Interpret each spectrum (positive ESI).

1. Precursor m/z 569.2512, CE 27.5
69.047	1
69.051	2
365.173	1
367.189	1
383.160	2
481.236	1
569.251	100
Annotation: Unknown.

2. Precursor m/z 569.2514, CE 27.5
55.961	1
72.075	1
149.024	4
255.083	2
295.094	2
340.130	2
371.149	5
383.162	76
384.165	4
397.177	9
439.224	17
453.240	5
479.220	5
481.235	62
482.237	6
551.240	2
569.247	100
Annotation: No annotation.

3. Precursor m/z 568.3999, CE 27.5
55.055	3
57.071	10	C4H9+
67.055	9	C5H7+
69.071	9	C5H9+
70.066	6
71.086	4	C5H11+
79.055	6	C6H7+
81.071	39	C6H9+
88.076	8
91.055	7	C7H7+
93.071	10	C7H9+
95.086	28	C7H11+
102.092	7
105.070	33	C8H9+
107.086	9	C8H11+
109.102	10	C8H13+
117.071	3
119.086	26	C9H11+
121.102	7	C9H13+
123.117	5	C9H15+
131.086	3
133.101	14	C10H13+
135.117	4	C10H15+
137.132	20	C10H17+
145.101	3
147.117	25	C11H15+
161.133	4	C12H17+
175.149	3
177.055	3
195.066	4	C10H11O4+
203.179	100	C15H23+
204.184	5
283.264	5	C18H35O2+
284.295	16	C18H38NO+
311.294	19	C20H39O2+
312.327	5	C20H42NO+
Annotation: C35H54NO5+; most likely C35H50O5 as [M+NH4]+. No structure assigned. Likely class: Prenol lipids.

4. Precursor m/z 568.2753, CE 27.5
85.029	2
86.097	2
104.107	2
167.070	4
184.073	4
198.068	2
199.076	5	C13H11O2+
213.091	1
226.063	3
227.070	18	C14H11O3+
228.077	2
241.086	5	C15H13O3+
244.073	3
245.080	2
249.149	2
255.065	5	C15H11O4+
255.102	2
257.081	2
259.096	5	C15H15O4+
265.122	2
269.081	5	C16H13O4+
272.069	2
273.076	5	C15H13O5+
283.098	2
287.091	13	C16H15O5+
288.098	8
297.148	4
301.106	3
317.102	2
319.118	2
325.143	13
326.149	2
357.169	3
374.172	4
389.196	100	C22H29O6+ (loss of C6H13NO5)
390.199	7
Annotation: C28H42NO11+; most likely C28H38O11 as [M+NH4]+. No structure assigned.

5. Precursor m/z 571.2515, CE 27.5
137.060	1	C8H9O2+
323.162	1	C19H24NaO3+
345.132	1	C17H22NaO6+
455.205	1	C24H32NaO7+ (loss of C5H8O3)
463.207	1
479.242	1	C27H36NaO6+ (loss of C2H4O4)
481.219	1	C26H34NaO7+ (loss of C3H6O3)
491.238	1
497.252	5	C27H38NaO7+ (loss of C2H2O3)
498.257	1
507.238	1
509.252	3	C28H38NaO7+ (loss of CH2O3)
525.245	2	C28H38NaO8+ (loss of CH2O2)
527.261	2
553.241	5	C29H38NaO9+ (loss of H2O)
571.252	100	C29H40NaO10+ (precursor)
Annotation: C29H40NaO10+; most likely C29H40O10 as [M+Na]+. No structure assigned.

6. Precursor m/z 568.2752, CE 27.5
69.034	88	C4H5O+
81.071	5	C6H9+
105.070	7	C8H9+
111.081	7	C7H11O+
123.081	8	C8H11O+
133.065	5	C9H9O+
137.060	7	C8H9O2+
139.075	100	C8H11O2+
159.080	6	C11H11O+
161.096	5	C11H13O+
175.075	6	C11H11O2+
187.075	6	C12H11O2+
193.102	5	C15H13+
211.096	8	C11H15O4+
253.123	6	C17H17O2+
261.130	5
279.138	12	C19H19O2+
281.117	8	C18H17O3+
307.132	10
325.143	18
343.153	11
373.180	7	C25H25O3+ (loss of C3H17NO8)
385.165	16
391.190	9	C25H27O4+ (loss of C3H15NO7)
401.174	6
403.174	29
419.184	22
437.196	47	C26H29O6+ (loss of C2H13NO5)
438.198	8
451.211	12	C27H31O6+ (loss of CH11NO5)
455.207	21	C26H31O7+ (loss of C2H11NO4)
461.198	7
473.214	9
479.206	22	C28H31O7+ (loss of H11NO4)
497.217	18	C28H33O8+ (loss of H9NO3)
515.224	5
Annotation: C28H42NO11+; most likely C28H38O11 as [M+NH4]+. No structure assigned.

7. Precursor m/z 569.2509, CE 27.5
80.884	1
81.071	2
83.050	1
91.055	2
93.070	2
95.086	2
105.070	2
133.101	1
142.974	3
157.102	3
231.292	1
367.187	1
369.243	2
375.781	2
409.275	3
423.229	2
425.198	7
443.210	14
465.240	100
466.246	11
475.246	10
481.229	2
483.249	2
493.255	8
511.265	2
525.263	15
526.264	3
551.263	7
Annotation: Not annotated.

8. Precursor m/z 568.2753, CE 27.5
85.029	3
86.097	5
125.000	4
137.060	5	C8H9O2+
143.086	2
151.075	17	C9H11O2+
167.070	4
175.112	2
184.073	20	C9H12O4+•
198.068	2
199.075	6	C13H11O2+
203.106	3
212.048	2
221.118	2
226.062	4
227.070	17	C14H11O3+
229.050	2
235.133	27	C14H19O3+
241.086	5	C15H13O3+
244.072	4
255.065	7	C15H11O4+
257.081	3
259.098	5
269.081	3
272.068	3
273.077	4	C15H13O5+
287.091	14	C16H15O5+
288.099	6
297.149	2
301.107	3
319.116	4
325.143	11
326.151	3
357.169	7	C21H25O5+
389.196	100	C22H29O6+ (loss of C6H13NO5)
390.199	7
Annotation: C28H42NO11+; most likely C28H38O11 as [M+NH4]+. No structure assigned.

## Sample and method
Organism listed for the study: Schisandra chinensis
Instrument: Q Exactive
Title: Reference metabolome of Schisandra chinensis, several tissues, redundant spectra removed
